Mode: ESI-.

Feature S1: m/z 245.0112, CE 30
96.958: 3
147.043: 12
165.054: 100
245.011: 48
Likely formula C9H10O6S ([M-H]-, ion C9H9O6S-). RT = 1.2 min.
Fragment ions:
- 147.043: C9H7O2- (H2O4S lost)
- 165.054: C9H9O3- (SO3 lost)
- 245.011: C9H9O6S- (precursor)

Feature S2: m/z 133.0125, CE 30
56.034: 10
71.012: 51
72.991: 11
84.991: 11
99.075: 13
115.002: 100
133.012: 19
Composition C4H5O5-; not identified further. RT = 1.3 min.
Fragment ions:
- 71.012: C3H3O2- (CH2O3 lost)
- 72.991: C2HO3- (C2H4O2 lost)
- 84.991: C3HO3- (CH4O2 lost)
- 115.002: C4H3O4- (H2O lost)
- 133.012: C4H5O5- (precursor)

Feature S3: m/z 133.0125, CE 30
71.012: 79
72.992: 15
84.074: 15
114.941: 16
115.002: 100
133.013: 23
Composition C4H5O5-; not identified further. RT = 1.3 min.
Fragment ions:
- 71.012: C3H3O2- (CH2O3 lost)
- 72.992: C2HO3- (C2H4O2 lost)
- 115.002: C4H3O4- (H2O lost)
- 133.013: C4H5O5- (precursor)

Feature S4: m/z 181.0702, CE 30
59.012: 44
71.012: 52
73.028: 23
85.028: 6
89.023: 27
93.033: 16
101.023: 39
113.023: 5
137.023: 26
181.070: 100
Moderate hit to Mannitol, OCC(O)C(O)C(O)C(O)CO; C6H14O6 as [M-H]-. The formula is firmer than the structure. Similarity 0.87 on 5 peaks. RT = 1.4 min.
Fragment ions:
- 59.012: C2H3O2-
- 71.012: C3H3O2-
- 73.028: C3H5O2-
- 89.023: C3H5O3- (C3H8O3 lost)
- 101.023: C4H5O3- (C2H8O3 lost)
- 181.070: C6H13O6- (precursor)

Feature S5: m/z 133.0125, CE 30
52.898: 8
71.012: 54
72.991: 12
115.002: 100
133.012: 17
Composition C4H5O5-; not identified further. RT = 1.4 min.
Fragment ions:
- 71.012: C3H3O2- (CH2O3 lost)
- 72.991: C2HO3- (C2H4O2 lost)
- 115.002: C4H3O4- (H2O lost)
- 133.012: C4H5O5- (precursor)

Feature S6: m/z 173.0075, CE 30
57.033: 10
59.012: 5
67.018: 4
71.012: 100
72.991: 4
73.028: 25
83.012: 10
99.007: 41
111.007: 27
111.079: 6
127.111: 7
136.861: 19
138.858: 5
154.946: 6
Likely formula C6H6O6 ([M-H]-, ion C6H5O6-). RT = 1.4 min.
Fragment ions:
- 57.033: C3H5O-
- 59.012: C2H3O2-
- 67.018: C4H3O-
- 71.012: C3H3O2-
- 73.028: C3H5O2- (C3O4 lost)
- 83.012: C4H3O2- (C2H2O4 lost)
- 99.007: C4H3O3- (C2H2O3 lost)
- 111.007: C5H3O3- (CH2O3 lost)

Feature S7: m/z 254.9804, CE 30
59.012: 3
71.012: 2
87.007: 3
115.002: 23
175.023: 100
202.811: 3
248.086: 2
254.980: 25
Likely formula C6H8O9S ([M-H]-, ion C6H7O9S-). RT = 1.4 min.
Fragment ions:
- 115.002: C4H3O4-
- 175.023: C6H7O6- (SO3 lost)
- 254.980: C6H7O9S- (precursor)
Structure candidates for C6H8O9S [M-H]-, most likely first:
- ascorbic acid 2-sulfate, O=C1OC(C(O)CO)C(O)=C1OS(=O)(=O)O (0.24)
- Ascorbic acid 3-sulfate, O=C1OC(C(O)CO)C(OS(=O)(=O)O)=C1O (0.08)
- none of these (0.68)

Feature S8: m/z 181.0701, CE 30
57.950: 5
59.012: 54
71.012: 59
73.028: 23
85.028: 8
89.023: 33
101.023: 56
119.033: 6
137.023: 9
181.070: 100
Formula C6H14O6, ion [M-H]-. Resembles Mannitol (OCC(O)C(O)C(O)C(O)CO) but not peak for peak; possibly an isomer. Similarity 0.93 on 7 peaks. RT = 1.5 min.
Fragment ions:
- 59.012: C2H3O2-
- 71.012: C3H3O2-
- 73.028: C3H5O2-
- 85.028: C4H5O2- (C2H8O4 lost)
- 89.023: C3H5O3- (C3H8O3 lost)
- 101.023: C4H5O3- (C2H8O3 lost)
- 119.033: C4H7O4- (C2H6O2 lost)
- 181.070: C6H13O6- (precursor)

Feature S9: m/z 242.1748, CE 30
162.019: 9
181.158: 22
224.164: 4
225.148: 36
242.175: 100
Likely formula C13H25NO3 ([M-H]-, ion C13H24NO3-). Class: Fatty Acyls. RT = 1.5 min.
Fragment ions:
- 181.158: C12H21O- (CH3NO2 lost)
- 224.164: C13H22NO2- (H2O lost)
- 225.148: C13H21O3- (NH3 lost)
- 242.175: C13H24NO3- (precursor)
Structure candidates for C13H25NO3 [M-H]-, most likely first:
- 13-amino-13-oxotridecanoic acid, NC(=O)CCCCCCCCCCCC(=O)O (in silico) (0.17)
- none of these (0.83)

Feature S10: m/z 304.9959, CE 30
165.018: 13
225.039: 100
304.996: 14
Likely formula C10H10O9S ([M-H]-, ion C10H9O9S-). RT = 1.5 min.
Fragment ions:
- 165.018: C8H5O4-
- 225.039: C10H9O6- (SO3 lost)
- 304.996: C10H9O9S- (precursor)

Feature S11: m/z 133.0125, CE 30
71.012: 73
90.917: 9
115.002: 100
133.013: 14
Composition C4H5O5-; not identified further. RT = 1.5 min.
Fragment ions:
- 71.012: C3H3O2- (CH2O3 lost)
- 115.002: C4H3O4- (H2O lost)
- 133.013: C4H5O5- (precursor)

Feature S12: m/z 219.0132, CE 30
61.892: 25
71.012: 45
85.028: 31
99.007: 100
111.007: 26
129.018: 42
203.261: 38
Composition C7H7O8-; not identified further. RT = 1.5 min.
Fragment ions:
- 71.012: C3H3O2-
- 85.028: C4H5O2-
- 99.007: C4H3O3-
- 111.007: C5H3O3-
- 129.018: C5H5O4- (C2H2O4 lost)

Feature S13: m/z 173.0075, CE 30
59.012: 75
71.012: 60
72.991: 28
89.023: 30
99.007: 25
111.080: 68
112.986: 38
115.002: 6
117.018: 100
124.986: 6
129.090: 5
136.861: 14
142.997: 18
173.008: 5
Composition C6H5O6-; not identified further. RT = 1.5 min.
Fragment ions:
- 59.012: C2H3O2-
- 71.012: C3H3O2-
- 72.991: C2HO3-
- 89.023: C3H5O3- (C3O3 lost)
- 99.007: C4H3O3- (C2H2O3 lost)
- 112.986: C4HO4- (C2H4O2 lost)
- 115.002: C4H3O4- (C2H2O2 lost)
- 117.018: C4H5O4- (C2O2 lost)
- 142.997: C5H3O5- (CH2O lost)
- 173.008: C6H5O6- (precursor)

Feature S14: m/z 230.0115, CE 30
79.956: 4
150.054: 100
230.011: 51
C8H9NO5S, seen as [M-H]-; assigned to Paracetamol sulfate, CC(=O)Nc1ccc(OS(=O)(=O)O)cc1. RT = 1.5 min.
Fragment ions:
- 150.054: C8H8NO2- from *Oc1ccc(NC(C)=O)cc1
- 230.011: C8H8NO5S- (precursor)
Structure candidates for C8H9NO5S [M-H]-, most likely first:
- Paracetamol sulfate, CC(=O)Nc1ccc(OS(=O)(=O)O)cc1 (0.96)
- none of these (0.04)

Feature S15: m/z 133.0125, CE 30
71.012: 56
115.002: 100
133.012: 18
Composition C4H5O5-; not identified further. RT = 1.5 min.
Fragment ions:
- 71.012: C3H3O2- (CH2O3 lost)
- 115.002: C4H3O4- (H2O lost)
- 133.012: C4H5O5- (precursor)

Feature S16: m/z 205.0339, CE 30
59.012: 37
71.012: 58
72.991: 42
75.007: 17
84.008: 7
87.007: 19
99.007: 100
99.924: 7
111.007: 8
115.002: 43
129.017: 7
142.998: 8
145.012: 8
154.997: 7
Likely formula C7H10O7 ([M-H]-, ion C7H9O7-). RT = 1.6 min.
Fragment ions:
- 59.012: C2H3O2-
- 71.012: C3H3O2-
- 72.991: C2HO3-
- 75.007: C2H3O3-
- 87.007: C3H3O3-
- 99.007: C4H3O3-
- 111.007: C5H3O3- (C2H6O4 lost)
- 115.002: C4H3O4- (C3H6O3 lost)
- 129.017: C5H5O4- (C2H4O3 lost)
- 142.998: C5H3O5- (C2H6O2 lost)
- 145.012: C5H5O5- (C2H4O2 lost)
Structure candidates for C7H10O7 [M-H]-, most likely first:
- 3,4-dihydroxy-2-(1,2,3-trihydroxypropyl)-2H-furan-5-one, O=C1OC(C(O)C(O)CO)C(O)=C1O (0.11)
- COOC1=C(O)C(=O)OC1C(O)CO (0.06)
- O=C1OC(C(O)(CO)CO)C(O)=C1O (0.05)
- O=C1OC(C(O)CO)C(OCO)=C1O (in silico) (0.04)
- O=C1OC(C(O)CO)C(O)C(O)=C1O (0.04)
- none of these (0.70)

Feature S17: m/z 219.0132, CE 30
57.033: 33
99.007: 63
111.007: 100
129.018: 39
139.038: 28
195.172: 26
Composition C7H7O8-; not identified further. RT = 1.6 min.
Fragment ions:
- 57.033: C3H5O-
- 99.007: C4H3O3-
- 111.007: C5H3O3-
- 129.018: C5H5O4- (C2H2O4 lost)

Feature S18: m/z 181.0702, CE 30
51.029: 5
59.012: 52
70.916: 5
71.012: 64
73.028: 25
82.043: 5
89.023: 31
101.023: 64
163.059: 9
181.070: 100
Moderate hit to Mannitol, OCC(O)C(O)C(O)C(O)CO; C6H14O6 as [M-H]-. The formula is firmer than the structure. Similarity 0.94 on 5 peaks. RT = 1.6 min.
Fragment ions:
- 59.012: C2H3O2-
- 71.012: C3H3O2-
- 73.028: C3H5O2-
- 89.023: C3H5O3- (C3H8O3 lost)
- 101.023: C4H5O3- (C2H8O3 lost)
- 181.070: C6H13O6- (precursor)

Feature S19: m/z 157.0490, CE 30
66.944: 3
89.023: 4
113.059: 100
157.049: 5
Likely formula C7H10O4 ([M-H]-, ion C7H9O4-). RT = 1.6 min.
Fragment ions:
- 89.023: C3H5O3- (C4H4O lost)
- 113.059: C6H9O2- (CO2 lost)
- 157.049: C7H9O4- (precursor)

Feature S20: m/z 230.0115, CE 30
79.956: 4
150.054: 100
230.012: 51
C8H9NO5S, seen as [M-H]-; assigned to Paracetamol sulfate, CC(=O)Nc1ccc(OS(=O)(=O)O)cc1. RT = 1.6 min.
Fragment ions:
- 150.054: C8H8NO2- from *Oc1ccc(NC(C)=O)cc1
- 230.012: C8H8NO5S- (precursor)
Structure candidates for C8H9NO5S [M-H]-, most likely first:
- Paracetamol sulfate, CC(=O)Nc1ccc(OS(=O)(=O)O)cc1 (0.96)
- none of these (0.04)

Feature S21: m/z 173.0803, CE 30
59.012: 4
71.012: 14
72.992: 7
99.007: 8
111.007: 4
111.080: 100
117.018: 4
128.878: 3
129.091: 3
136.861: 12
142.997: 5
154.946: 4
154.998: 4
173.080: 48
Composition C8H13O4-; not identified further. RT = 1.6 min.
Fragment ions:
- 59.012: C2H3O2-
- 71.012: C3H3O2-
- 72.992: C2HO3-
- 99.007: C4H3O3- (C4H10O lost)
- 111.080: C7H11O- (CH2O3 lost)
- 117.018: C4H5O4- (C4H8 lost)
- 173.080: C8H13O4- (precursor)

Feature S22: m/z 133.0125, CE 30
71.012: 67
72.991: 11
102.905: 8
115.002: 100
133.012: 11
Composition C4H5O5-; not identified further. RT = 1.6 min.
Fragment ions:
- 71.012: C3H3O2- (CH2O3 lost)
- 72.991: C2HO3- (C2H4O2 lost)
- 115.002: C4H3O4- (H2O lost)
- 133.012: C4H5O5- (precursor)

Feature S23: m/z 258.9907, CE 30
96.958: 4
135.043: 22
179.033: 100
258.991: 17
Likely formula C9H8O7S ([M-H]-, ion C9H7O7S-). RT = 1.6 min.
Fragment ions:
- 135.043: C8H7O2-
- 179.033: C9H7O4- (SO3 lost)
- 258.991: C9H7O7S- (precursor)

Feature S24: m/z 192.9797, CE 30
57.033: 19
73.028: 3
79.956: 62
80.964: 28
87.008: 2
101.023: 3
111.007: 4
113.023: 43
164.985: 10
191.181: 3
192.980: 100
Likely formula C5H6O6S ([M-H]-, ion C5H5O6S-). RT = 1.6 min.
Fragment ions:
- 57.033: C3H5O-
- 73.028: C3H5O2-
- 80.964: HO3S-
- 101.023: C4H5O3- (CO3S lost)
- 111.007: C5H3O3- (H2O3S lost)
- 113.023: C5H5O3- (SO3 lost)
- 164.985: C4H5O5S- (CO lost)
- 192.980: C5H5O6S- (precursor)

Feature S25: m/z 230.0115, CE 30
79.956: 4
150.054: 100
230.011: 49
C8H9NO5S, seen as [M-H]-; assigned to Paracetamol sulfate, CC(=O)Nc1ccc(OS(=O)(=O)O)cc1. RT = 1.6 min.
Fragment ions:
- 150.054: C8H8NO2- from *Oc1ccc(NC(C)=O)cc1
- 230.011: C8H8NO5S- (precursor)
Structure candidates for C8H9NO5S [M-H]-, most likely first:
- Paracetamol sulfate, CC(=O)Nc1ccc(OS(=O)(=O)O)cc1 (0.96)
- none of these (0.04)

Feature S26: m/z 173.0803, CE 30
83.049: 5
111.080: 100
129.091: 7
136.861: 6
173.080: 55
Composition C8H13O4-; not identified further. RT = 1.6 min.
Fragment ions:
- 83.049: C5H7O- (C3H6O3 lost)
- 111.080: C7H11O- (CH2O3 lost)
- 129.091: C7H13O2- (CO2 lost)
- 173.080: C8H13O4- (precursor)

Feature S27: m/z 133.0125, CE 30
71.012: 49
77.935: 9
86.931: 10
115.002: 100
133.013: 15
Composition C4H5O5-; not identified further. RT = 1.7 min.
Fragment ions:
- 71.012: C3H3O2- (CH2O3 lost)
- 115.002: C4H3O4- (H2O lost)
- 133.013: C4H5O5- (precursor)

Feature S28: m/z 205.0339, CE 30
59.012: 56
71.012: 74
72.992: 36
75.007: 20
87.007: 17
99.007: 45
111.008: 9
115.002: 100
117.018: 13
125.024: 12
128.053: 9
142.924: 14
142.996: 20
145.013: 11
Composition C7H9O7-; not identified further. RT = 1.7 min.
Fragment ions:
- 59.012: C2H3O2-
- 71.012: C3H3O2-
- 72.992: C2HO3-
- 75.007: C2H3O3-
- 87.007: C3H3O3-
- 99.007: C4H3O3-
- 111.008: C5H3O3- (C2H6O4 lost)
- 115.002: C4H3O4- (C3H6O3 lost)
- 117.018: C4H5O4- (C3H4O3 lost)
- 125.024: C6H5O3- (CH4O4 lost)
- 142.996: C5H3O5- (C2H6O2 lost)
- 145.013: C5H5O5- (C2H4O2 lost)

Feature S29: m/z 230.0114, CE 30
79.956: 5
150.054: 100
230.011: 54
C8H9NO5S, seen as [M-H]-; assigned to Paracetamol sulfate, CC(=O)Nc1ccc(OS(=O)(=O)O)cc1. RT = 1.7 min.
Fragment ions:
- 150.054: C8H8NO2- from *Oc1ccc(NC(C)=O)cc1
- 230.011: C8H8NO5S- (precursor)
Structure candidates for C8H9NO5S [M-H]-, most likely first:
- Paracetamol sulfate, CC(=O)Nc1ccc(OS(=O)(=O)O)cc1 (0.96)
- none of these (0.04)

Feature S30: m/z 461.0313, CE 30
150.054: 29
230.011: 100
Composition C16H17N2O10S2-; not identified further. Class: Organic sulfuric acids and derivatives. Another ion of the same compound would help confirm this. RT = 1.7 min.
Fragment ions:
- 150.054: C8H8NO2-

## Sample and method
Organism: Homo sapiens
Acquired on: Thermo Q Exactive Plus Orbitrap
Study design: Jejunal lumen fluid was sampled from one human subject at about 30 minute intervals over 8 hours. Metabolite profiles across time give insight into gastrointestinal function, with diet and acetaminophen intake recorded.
Material: jejunum lumen supernatant
Time: time point 6
Method: HILIC, negative mode
Sample metadata: factor: Time point 6
Project: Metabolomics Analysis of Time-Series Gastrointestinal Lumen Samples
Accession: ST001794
